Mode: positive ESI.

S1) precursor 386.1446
mz[187.1119]=146 [C13H15O+ (loss of C4H9NO8)], mz[189.0912]=140 [C12H13O2+ (loss of C5H11NO7)], mz[201.0912]=147 [C13H13O2+ (loss of C4H11NO7)]
mz[213.0916]=151 [C14H13O2+ (loss of C3H11NO7)], mz[215.1069]=219 [C14H15O2+ (loss of C3H9NO7)], mz[217.0861]=151 [C13H13O3+ (loss of C4H11NO6)]
mz[231.1018]=174 [C14H15O3+ (loss of C3H9NO6)], mz[241.0862]=183 [C15H13O3+ (loss of C2H11NO6)], mz[241.1218]=140 [C16H17O2+ (loss of CH7NO7)]
mz[243.1020]=222 [C15H15O3+ (loss of C2H9NO6)], mz[245.0803]=184 [C14H13O4+ (loss of C3H11NO5)], mz[259.0974]=331 [C15H15O4+ (loss of C2H9NO5)]
mz[269.1170]=156, mz[277.1078]=228 [C15H17O5+ (loss of C2H7NO4)], mz[287.0916]=367 [C16H15O5+ (loss of CH9NO4)]
mz[287.1280]=347, mz[305.1023]=605 [C16H17O6+ (loss of CH7NO3)], mz[305.1390]=259
mz[315.0862]=187 [C17H15O6+ (loss of H9NO3)], mz[315.1229]=272, mz[323.1136]=457 [C16H19O7+ (loss of CH5NO2)]
mz[333.0973]=660 [C17H17O7+ (loss of 2 H2O + NH3)], mz[333.1339]=463, mz[350.1255]=176
mz[351.1081]=999 [C17H19O8+ (loss of H2O + NH3)], mz[351.1451]=504, mz[368.1333]=218 [C17H22NO8+ (loss of H2O)]
mz[369.1170]=695
Call: Ion formula C17H24NO9+; adduct and structure open. Confidence 1.00. Eluted at 2.9 min.

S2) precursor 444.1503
mz[227.1072]=252 [C15H15O2+], mz[243.1015]=239 [C15H15O3+], mz[255.1024]=226 [C16H15O3+ (loss of C3H11NO8)]
mz[257.1177]=230 [C16H17O3+ (loss of C3H9NO8)], mz[271.0973]=231 [C16H15O4+ (loss of C3H11NO7)], mz[273.1125]=307 [C16H17O4+ (loss of C3H9NO7)]
mz[289.1074]=210 [C16H17O5+ (loss of C3H9NO6)], mz[299.0917]=259 [C17H15O5+ (loss of C2H11NO6)], mz[299.1277]=249 [C18H19O4+ (loss of CH7NO7)]
mz[301.1074]=262 [C17H17O5+ (loss of C2H9NO6)], mz[303.0870]=211 [C16H15O6+ (loss of C3H11NO5)], mz[317.1024]=403 [C17H17O6+ (loss of C2H9NO5)]
mz[317.1389]=215 [C18H21O5+ (loss of CH5NO6)], mz[327.0860]=260 [C18H15O6+ (loss of CH11NO5)], mz[327.1232]=343
mz[335.1134]=306 [C17H19O7+ (loss of C2H7NO4)], mz[345.0969]=671 [C18H17O7+ (loss of CH9NO4)], mz[345.1344]=491
mz[363.1077]=751 [C18H19O8+ (loss of CH7NO3)], mz[363.1451]=384, mz[373.0912]=335 [C19H17O8+ (loss of H9NO3)]
mz[373.1290]=436, mz[381.1182]=519 [C18H21O9+ (loss of CH5NO2)], mz[391.1020]=901 [C19H19O9+ (loss of 2 H2O + NH3)]
mz[391.1409]=616, mz[409.1133]=999 [C19H21O10+ (loss of H2O + NH3)], mz[409.1542]=476
mz[427.1176]=466
Call: Ion C19H26NO11+, likely [M+NH4]+ of C19H22O11; structure open. Confidence 0.98. Eluted at 2.9 min.

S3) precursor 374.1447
mz[189.0913]=156 [C12H13O2+ (loss of C4H11NO7)], mz[203.1068]=195 [C13H15O2+ (loss of C3H9NO7)], mz[205.0857]=167 [C12H13O3+ (loss of C4H11NO6)]
mz[229.0863]=199 [C14H13O3+ (loss of C2H11NO6)], mz[231.1015]=209 [C14H15O3+ (loss of C2H9NO6)], mz[233.0811]=177 [C13H13O4+ (loss of C3H11NO5)]
mz[247.0974]=362 [C14H15O4+ (loss of C2H9NO5)], mz[247.1339]=209 [C15H19O3+ (loss of CH5NO6)], mz[249.1122]=163 [C14H17O4+ (loss of C2H7NO5)]
mz[257.0806]=166 [C15H13O4+ (loss of CH11NO5)], mz[257.1176]=164, mz[265.1083]=180
mz[265.1445]=201 [C15H21O4+ (loss of CH3NO5)], mz[275.0926]=434 [C15H15O5+ (loss of CH9NO4)], mz[275.1285]=241
mz[283.1552]=191 [C15H23O5+ (loss of CHNO4)], mz[293.1031]=605 [C15H17O6+ (loss of CH7NO3)], mz[293.1390]=172
mz[303.0875]=256 [C16H15O6+ (loss of H9NO3)], mz[303.1240]=280, mz[311.1137]=391 [C15H19O7+ (loss of CH5NO2)]
mz[311.1501]=383, mz[321.0981]=667 [C16H17O7+ (loss of 2 H2O + NH3)], mz[321.1346]=420
mz[339.1087]=999 [C16H19O8+ (loss of H2O + NH3)], mz[339.1450]=328, mz[357.1194]=457
mz[357.1557]=153
Call: Ion C16H24NO9+, likely [M+NH4]+ of C16H20O9; structure open. Confidence 0.98. Eluted at 2.9 min.

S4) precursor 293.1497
mz[95.0492]=18 [C6H7O+ (loss of C9H14N2O3)], mz[109.0649]=19 [C7H9O+ (loss of C8H12N2O3)], mz[110.0602]=20 [C6H8NO+ (loss of C9H13NO3)]
mz[122.0601]=30 [C7H8NO+ (loss of C8H13NO3)], mz[124.0759]=26 [C7H10NO+ (loss of C8H11NO3)], mz[136.0760]=18 [C8H10NO+ (loss of C7H11NO3)]
mz[137.0600]=17 [C8H9O2+ (loss of C7H12N2O2)], mz[145.1012]=17 [C11H13+ (loss of C4H8N2O4)], mz[173.0954]=16 [C12H13O+ (loss of C3H8N2O3)]
mz[187.1114]=18 [C13H15O+ (loss of C2H6N2O3)], mz[201.0888]=15, mz[202.1235]=18 [C13H16NO+ (loss of C2H5NO3)]
mz[204.1019]=18 [C12H14NO2+ (loss of C3H7NO2)], mz[206.1180]=91 [C12H16NO2+ (loss of C3H5NO2)], mz[208.1204]=15
mz[230.1180]=20 [C14H16NO2+ (loss of CH5NO2)], mz[231.1497]=33 [C14H19N2O+ (loss of CH2O3)], mz[247.1064]=29
mz[247.1442]=57 [C14H19N2O2+ (loss of CH2O2)], mz[248.1281]=26 [C14H18NO3+ (loss of CH3NO)], mz[249.1609]=22 [C14H21N2O2+ (loss of CO2)]
mz[257.1273]=18, mz[258.1121]=22 [C15H16NO3+ (loss of H2O + NH3)], mz[261.1259]=23
mz[275.1028]=52, mz[275.1389]=207 [C15H19N2O3+ (loss of H2O)], mz[276.1247]=30
mz[293.1508]=999 [C15H21N2O4+ precursor]
Call: Ion formula C15H21N2O4+; adduct and structure open. Confidence 0.99. Eluted at 3.0 min.

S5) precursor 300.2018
mz[89.0598]=999 [C4H9O2+ (*CCOCCO)], mz[133.0859]=607 [C6H13O3+ (*CCOCCOCCO)], mz[177.1121]=173
mz[283.1752]=472 [C12H27O7+ (loss of NH3)]
Call: Best structure, with high confidence: Hexaethylene glycol, OCCOCCOCCOCCOCCOCCO (C12H26O7, [M+NH4]+). Class: Organooxygen compounds. Confidence 0.95. Eluted at 3.0 min.
Chance of each structure for C12H26O7 [M+NH4]+: Hexaethylene glycol, OCCOCCOCCOCCOCCOCCO 95%; other 5%

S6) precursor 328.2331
mz[83.0493]=68 [C5H7O+], mz[87.0442]=61 [C4H7O2+], mz[89.0598]=956 [C4H9O2+]
mz[99.0441]=81 [C5H7O2+], mz[103.0391]=220 [C4H7O3+], mz[126.0916]=58
mz[133.0860]=735 [C6H13O3+ (loss of C8H21NO4)], mz[177.1125]=217 [C8H17O4+ (loss of C6H17NO3)], mz[186.1490]=94
mz[195.1239]=65, mz[201.0906]=53, mz[203.1067]=57
mz[239.1491]=66 [C10H23O6+ (loss of C4H11NO)], mz[246.1119]=54, mz[247.0968]=102
mz[264.1221]=83, mz[265.1081]=70, mz[268.1285]=111
mz[275.0918]=89, mz[275.1277]=87, mz[283.1754]=999 [C12H27O7+ (loss of C2H7N)]
mz[292.1209]=96, mz[292.2269]=58, mz[293.1037]=179
mz[293.1393]=68, mz[310.0927]=83, mz[310.1336]=225
mz[311.1170]=206
Call: Ion C14H34NO7+, likely [M+NH4]+ of C14H30O7; structure open. Class: Organooxygen compounds. Confidence 0.96. Eluted at 3.0 min.

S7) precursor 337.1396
mz[95.0493]=49 [C6H7O+], mz[124.0759]=52 [C7H10NO+], mz[138.0914]=77 [C8H12NO+ (loss of C8H9NO5)]
mz[159.1170]=49 [C12H15+ (loss of C4H6N2O6)], mz[164.0706]=56 [C9H10NO2+ (loss of C7H11NO4)], mz[172.0606]=66 [C7H10NO4+ (loss of C9H11NO2)]
mz[173.0958]=48 [C12H13O+ (loss of C4H8N2O5)], mz[185.0963]=64 [C13H13O+ (loss of C3H8N2O5)], mz[203.1053]=57
mz[213.0918]=48 [C14H13O2+ (loss of C2H8N2O4)], mz[220.0972]=53 [C12H14NO3+ (loss of C4H7NO3)], mz[227.1071]=48 [C15H15O2+ (loss of CH6N2O4)]
mz[232.0970]=53 [C13H14NO3+ (loss of C3H7NO3)], mz[246.1120]=47 [C14H16NO3+ (loss of C2H5NO3)], mz[273.1197]=94
mz[274.1074]=68 [C15H16NO4+ (loss of CH5NO2)], mz[275.1382]=58 [C15H19N2O3+ (loss of CH2O3)], mz[277.1190]=130 [C14H17N2O4+ (loss of C2H4O2)]
mz[291.1329]=154, mz[292.1175]=57 [C15H18NO5+ (loss of CH3NO)], mz[301.1164]=111
mz[302.1033]=58 [C16H16NO5+ (loss of H2O + NH3)], mz[305.1134]=109 [C15H17N2O5+ (loss of CH4O)], mz[319.0902]=64
mz[319.1286]=526 [C16H19N2O5+ (loss of H2O)], mz[319.1651]=120, mz[320.1135]=93 [C16H18NO6+ (loss of NH3)]
mz[337.1395]=999 [C16H21N2O6+ precursor]
Call: Tentative composition C16H21N2O6+. Confidence 0.90. Eluted at 3.0 min.

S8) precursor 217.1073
mz[83.0494]=172 [C5H7O+ (loss of C5H10O4)], mz[83.0857]=46 [C6H11+ (loss of C4H6O5)], mz[85.0286]=204 [C4H5O2+ (loss of C6H12O3)]
mz[85.0650]=54 [C5H9O+ (loss of C5H8O4)], mz[87.0442]=54 [C4H7O2+ (loss of C6H10O3)], mz[88.1123]=92
mz[96.0809]=117, mz[99.0442]=49 [C5H7O2+ (loss of C5H10O3)], mz[101.0599]=71 [C5H9O2+ (loss of C5H8O3)]
mz[111.0442]=280 [C6H7O2+ (loss of C4H10O3)], mz[127.0755]=75 [C7H11O2+ (loss of C3H6O3)], mz[129.0547]=121
mz[139.0868]=53, mz[142.0865]=95, mz[145.0497]=407 [C6H9O4+ (loss of C4H8O)]
mz[155.0704]=999 [C8H11O3+ (loss of C2H6O2)], mz[158.0603]=50, mz[171.1138]=49
mz[173.0811]=162 [C8H13O4+ (loss of C2H4O)], mz[185.0924]=52, mz[199.0971]=60 [C10H15O4+ (loss of H2O)]
mz[200.1283]=91, mz[217.1071]=381 [C10H17O5+ precursor]
Call: Ion formula C10H17O5+; adduct and structure open. May be an in-source fragment. Confidence 0.91. Eluted at 3.1 min.

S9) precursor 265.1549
mz[203.1190]=35 [C12H15N2O+ (loss of C2H6O2)], mz[219.1136]=30 [C12H15N2O2+ (loss of C2H6O)], mz[219.1498]=150 [C13H19N2O+ (loss of CH2O2)]
mz[220.0972]=27 [C12H14NO3+ (loss of C2H7N)], mz[229.1352]=25, mz[247.1091]=117
mz[247.1444]=564 [C14H19N2O2+ (loss of H2O)], mz[248.0912]=25, mz[248.1285]=32 [C14H18NO3+ (loss of NH3)]
mz[265.1554]=999 [C14H21N2O3+ precursor]
Call: Ion formula C14H21N2O3+; adduct and structure open. Confidence 1.00. Eluted at 3.1 min.

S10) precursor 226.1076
mz[81.0701]=55 [C6H9+ (loss of C5H7NO4)], mz[84.0810]=129 [C5H10N+ (loss of C6H6O4)], mz[95.0494]=35 [C6H7O+ (loss of C5H9NO3)]
mz[109.0650]=51 [C7H9O+ (loss of C4H7NO3)], mz[124.0757]=50 [C7H10NO+ (loss of C4H6O3)], mz[126.0914]=62 [C7H12NO+ (loss of C4H4O3)]
mz[137.0598]=606 [C8H9O2+ (loss of C3H7NO2)], mz[138.0914]=60 [C8H12NO+ (loss of C3H4O3)], mz[152.0704]=44 [C8H10NO2+ (loss of C3H6O2)]
mz[152.1434]=37, mz[162.0903]=41, mz[165.0549]=35 [C9H9O3+ (loss of C2H7NO)]
mz[166.0857]=67 [C9H12NO2+ (loss of C2H4O2)], mz[166.1593]=71, mz[180.1018]=127 [C10H14NO2+ (loss of CH2O2)]
mz[190.0856]=42 [C11H12NO2+ (loss of 2 H2O)], mz[194.0813]=37 [C10H12NO3+ (loss of CH4O)], mz[208.0968]=842 [C11H14NO3+ (loss of H2O)]
mz[208.1340]=43, mz[208.1700]=38, mz[209.0806]=100 [C11H13O4+ (loss of NH3)]
mz[226.1061]=999 [C11H16NO4+ precursor]
Call: Ion C11H16NO4+, likely [M+H]+ of C11H15NO4; structure open. Confidence 0.88. Eluted at 3.3 min.

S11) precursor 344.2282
mz[89.0598]=999 [C4H9O2+ (*CCOCCO)], mz[133.0860]=720 [C6H13O3+ (*CCOCCOCCO)], mz[177.1123]=160 [C8H17O4+ (*CCOCCOCCOCCO)]
mz[327.2017]=316 [C14H31O8+ (loss of NH3)]
Call: Best structure, with high confidence: heptaethylene glycol, OCCOCCOCCOCCOCCOCCOCCO (C14H30O8, [M+NH4]+). Class: Organooxygen compounds. Confidence 0.96. Eluted at 3.3 min.
Chance of each structure for C14H30O8 [M+NH4]+: heptaethylene glycol, OCCOCCOCCOCCOCCOCCOCCO 96%; other 4%

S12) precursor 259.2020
mz[96.0808]=63 [C6H10N+ (loss of C7H17NO3)], mz[97.0649]=37 [C6H9O+ (loss of C7H18N2O2)], mz[114.0915]=719 [C6H12NO+ (loss of C7H15NO2)]
mz[125.0598]=42 [C7H9O2+ (loss of C6H18N2O)], mz[129.0911]=188 [C7H13O2+ (loss of C6H14N2O)], mz[142.0322]=45
mz[146.1177]=446 [C7H16NO2+ (loss of C6H11NO)], mz[227.1756]=73 [C12H23N2O2+ (loss of CH4O)], mz[241.1918]=37 [C13H25N2O2+ (loss of H2O)]
mz[242.1754]=904 [C13H24NO3+ (loss of NH3)], mz[259.2023]=999 [C13H27N2O3+ precursor]
Call: Ion C13H27N2O3+, likely [M+H]+ of C13H26N2O3; structure open. Confidence 1.00. Eluted at 3.4 min.
Chance of each structure for C13H26N2O3 [M+H]+: methyl 6-(6-aminohexanoylamino)hexanoate, COC(=O)CCCCCNC(=O)CCCCCN (in silico) 12%; other 88%

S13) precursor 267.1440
mz[89.0599]=225 [C4H9O2+ (loss of C7H14O5)], mz[117.0548]=999 [C5H9O3+ (loss of C6H14O4)], mz[124.0760]=51
mz[133.0861]=146 [C6H13O3+ (loss of C5H10O4)], mz[161.0962]=65, mz[179.1191]=75
mz[203.1051]=46, mz[204.1021]=47, mz[205.1704]=77
mz[221.1297]=51, mz[222.1128]=66, mz[231.1494]=76
mz[249.1254]=149, mz[249.1600]=110, mz[250.1076]=127
Call: Ion C11H23O7+, likely [M+H]+ of C11H22O7; structure open. Class: Carboxylic acids and derivatives. Confidence 0.99. Eluted at 3.5 min.

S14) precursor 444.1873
mz[227.1073]=282 [C15H15O2+], mz[257.1174]=313, mz[273.1124]=320
mz[285.1125]=338 [C17H17O4+ (loss of C3H13NO6)], mz[289.1076]=282, mz[299.0921]=312 [C17H15O5+ (loss of C3H15NO5)]
mz[299.1284]=410 [C18H19O4+ (loss of C2H11NO6)], mz[301.1075]=278 [C17H17O5+ (loss of C3H13NO5)], mz[303.1235]=288 [C17H19O5+ (loss of C3H11NO5)]
mz[317.1024]=488 [C17H17O6+ (loss of C3H13NO4)], mz[317.1392]=352 [C18H21O5+ (loss of C2H9NO5)], mz[327.1232]=461 [C19H19O5+ (loss of CH11NO5)]
mz[331.1181]=320 [C18H19O6+ (loss of C2H11NO4)], mz[335.1137]=314 [C17H19O7+ (loss of C3H11NO3)], mz[345.0970]=516 [C18H17O7+ (loss of C2H13NO3)]
mz[345.1340]=760 [C19H21O6+ (loss of CH9NO4)], mz[355.1181]=277 [C20H19O6+ (loss of H11NO4)], mz[363.1074]=877 [C18H19O8+ (loss of C2H11NO2)]
mz[363.1454]=664, mz[373.0908]=320, mz[373.1291]=664 [C20H21O7+ (loss of H9NO3)]
mz[381.1161]=602, mz[391.1017]=811, mz[391.1401]=999 [C20H23O8+ (loss of 2 H2O + NH3)]
mz[409.1127]=998, mz[409.1512]=878, mz[427.1233]=342
mz[427.1748]=279
Call: Ion formula C20H30NO10+; adduct and structure open. Confidence 1.00. Eluted at 3.5 min.

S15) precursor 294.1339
mz[230.1179]=187 [C14H16NO2+ (loss of CH2O2 + H2O)], mz[248.1281]=125 [C14H18NO3+ (loss of CH2O2)], mz[258.1128]=52 [C15H16NO3+ (loss of 2 H2O)]
mz[276.1230]=999 [C15H18NO4+ (loss of H2O)], mz[294.1337]=713 [C15H20NO5+ precursor]
Call: Ion C15H20NO5+, likely [M+H]+ of C15H19NO5; structure open. Confidence 0.93. Eluted at 3.5 min.

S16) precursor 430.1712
mz[87.0442]=257 [C4H7O2+], mz[141.0548]=176 [C7H9O3+], mz[215.1068]=177 [C14H15O2+]
mz[243.1016]=202, mz[257.1173]=263 [C16H17O3+ (loss of C3H11NO7)], mz[261.1128]=191 [C15H17O4+ (loss of C4H11NO6)]
mz[271.0970]=191 [C16H15O4+ (loss of C3H13NO6)], mz[285.1125]=293 [C17H17O4+ (loss of C2H11NO6)], mz[287.1282]=232 [C17H19O4+ (loss of C2H9NO6)]
mz[289.1074]=219 [C16H17O5+ (loss of C3H11NO5)], mz[303.0865]=189 [C16H15O6+ (loss of C3H13NO4)], mz[303.1230]=392 [C17H19O5+ (loss of C2H9NO5)]
mz[313.1072]=280 [C18H17O5+ (loss of CH11NO5)], mz[317.1025]=192 [C17H17O6+ (loss of C2H11NO4)], mz[321.1341]=172 [C17H21O6+ (loss of C2H7NO4)]
mz[331.1180]=599 [C18H19O6+ (loss of CH9NO4)], mz[335.1132]=224 [C17H19O7+ (loss of C2H9NO3)], mz[349.0914]=249 [C17H17O8+ (loss of C2H11NO2)]
mz[349.1285]=774 [C18H21O7+ (loss of CH7NO3)], mz[359.1126]=408 [C19H19O7+ (loss of H9NO3)], mz[359.1504]=256
mz[367.1022]=188 [C17H19O9+ (loss of C2H9NO)], mz[367.1394]=319 [C18H23O8+ (loss of CH5NO2)], mz[377.1235]=912 [C19H21O8+ (loss of 2 H2O + NH3)]
mz[377.1617]=290, mz[395.0957]=223, mz[395.1341]=999 [C19H23O9+ (loss of H2O + NH3)]
mz[413.1487]=342
Call: Ion C19H28NO10+, likely [M+NH4]+ of C19H24O10; structure open. Confidence 0.97. Eluted at 3.6 min.

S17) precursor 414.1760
mz[215.1068]=173 [C14H15O2+ (loss of C5H13NO7)], mz[227.1072]=204 [C15H15O2+ (loss of C4H13NO7)], mz[243.1016]=183
mz[255.1021]=180 [C16H15O3+ (loss of C3H13NO6)], mz[269.1178]=253 [C17H17O3+ (loss of C2H11NO6)], mz[271.1333]=181 [C17H19O3+ (loss of C2H9NO6)]
mz[273.1127]=216 [C16H17O4+ (loss of C3H11NO5)], mz[287.0920]=186 [C16H15O5+ (loss of C3H13NO4)], mz[287.1281]=328 [C17H19O4+ (loss of C2H9NO5)]
mz[297.1128]=225 [C18H17O4+ (loss of CH11NO5)], mz[301.1075]=176 [C17H17O5+ (loss of C2H11NO4)], mz[305.1023]=180 [C16H17O6+ (loss of C3H11NO3)]
mz[315.0866]=189 [C17H15O6+ (loss of C2H13NO3)], mz[315.1232]=559 [C18H19O5+ (loss of CH9NO4)], mz[319.1184]=195 [C17H19O6+ (loss of C2H9NO3)]
mz[333.0970]=396 [C17H17O7+ (loss of C2H11NO2)], mz[333.1340]=592 [C18H21O6+ (loss of CH7NO3)], mz[343.1181]=383 [C19H19O6+ (loss of H9NO3)]
mz[343.1548]=178, mz[351.1076]=337 [C17H19O8+ (loss of C2H9NO)], mz[351.1450]=317 [C18H23O7+ (loss of CH5NO2)]
mz[361.0912]=313, mz[361.1289]=759 [C19H21O7+ (loss of 2 H2O + NH3)], mz[361.1659]=182
mz[379.1014]=638, mz[379.1401]=999 [C19H23O8+ (loss of H2O + NH3)], mz[397.1125]=291
mz[397.1505]=489 [C19H25O9+ (loss of NH3)]
Call: Ion C19H28NO9+, likely [M+NH4]+ of C19H24O9; structure open. Confidence 0.99. Eluted at 3.6 min.

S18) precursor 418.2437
mz[83.0493]=54 [C5H7O+], mz[101.0598]=205 [C5H9O2+], mz[111.0441]=469 [C6H7O2+]
mz[129.0547]=542, mz[147.0653]=291, mz[183.1017]=270 [C10H15O3+]
mz[201.1122]=999 [C10H17O4+], mz[255.1593]=57 [C14H23O4+ (loss of C6H13NO4)], mz[329.1606]=105 [C16H25O7+ (loss of C4H11NO)]
mz[365.1234]=47, mz[383.1337]=46, mz[401.2174]=264 [C20H33O8+ (loss of NH3)]
Call: Ion formula C20H36NO8+; adduct and structure open. Confidence 1.00. Eluted at 3.7 min.

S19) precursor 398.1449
mz[97.0285]=216 [C5H5O2+], mz[101.0598]=480 [C5H9O2+], mz[109.0285]=677 [C6H5O2+]
mz[111.0442]=874 [C6H7O2+], mz[127.0391]=328 [C6H7O3+], mz[129.0547]=999
mz[147.0653]=973, mz[201.1121]=303 [C10H17O4+ (loss of C8H7NO5)], mz[253.1226]=187 [C17H17O2+ (loss of CH7NO7)]
mz[257.1175]=205 [C16H17O3+ (loss of C2H7NO6)], mz[271.0970]=197 [C16H15O4+ (loss of C2H9NO5)], mz[271.1331]=196 [C17H19O3+ (loss of CH5NO6)]
mz[299.0916]=207 [C17H15O5+ (loss of CH9NO4)], mz[299.1283]=426, mz[317.1025]=415 [C17H17O6+ (loss of CH7NO3)]
mz[317.1389]=486, mz[327.1233]=246, mz[335.1137]=363 [C17H19O7+ (loss of CH5NO2)]
mz[335.1507]=224, mz[345.0967]=330 [C18H17O7+ (loss of 2 H2O + NH3)], mz[345.1345]=582
mz[362.1226]=209, mz[363.1076]=681 [C18H19O8+ (loss of H2O + NH3)], mz[363.1456]=882
mz[380.1356]=363, mz[380.1727]=180, mz[381.1193]=560 [C18H21O9+ (loss of NH3)]
mz[381.1569]=496
Call: Ion C18H24NO9+, likely [M+NH4]+ of C18H20O9; structure open. Confidence 0.95. Eluted at 3.7 min.

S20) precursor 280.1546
mz[85.0286]=999 [C4H5O2+ (loss of C11H17NO2)], mz[91.0543]=65 [C7H7+ (loss of C8H15NO4)], mz[221.0812]=104 [C12H13O4+ (loss of C3H9N)]
mz[262.1445]=55 [C15H20NO3+ (loss of H2O)], mz[280.1550]=621 [C15H22NO4+ precursor]
Call: Ion formula C15H22NO4+; adduct and structure open. Class: Fatty Acyls. Confidence 1.00. Eluted at 3.8 min.

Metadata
Source given for the study: environmental samples
Acquired on: Q Exactive
Study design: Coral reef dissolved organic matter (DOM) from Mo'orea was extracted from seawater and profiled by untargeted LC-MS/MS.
Material: seawater DOM (PPL extract)
Setting: coral reef, Mo'orea
Method: Q Exactive LC-MS/MS, PPL extract
Study: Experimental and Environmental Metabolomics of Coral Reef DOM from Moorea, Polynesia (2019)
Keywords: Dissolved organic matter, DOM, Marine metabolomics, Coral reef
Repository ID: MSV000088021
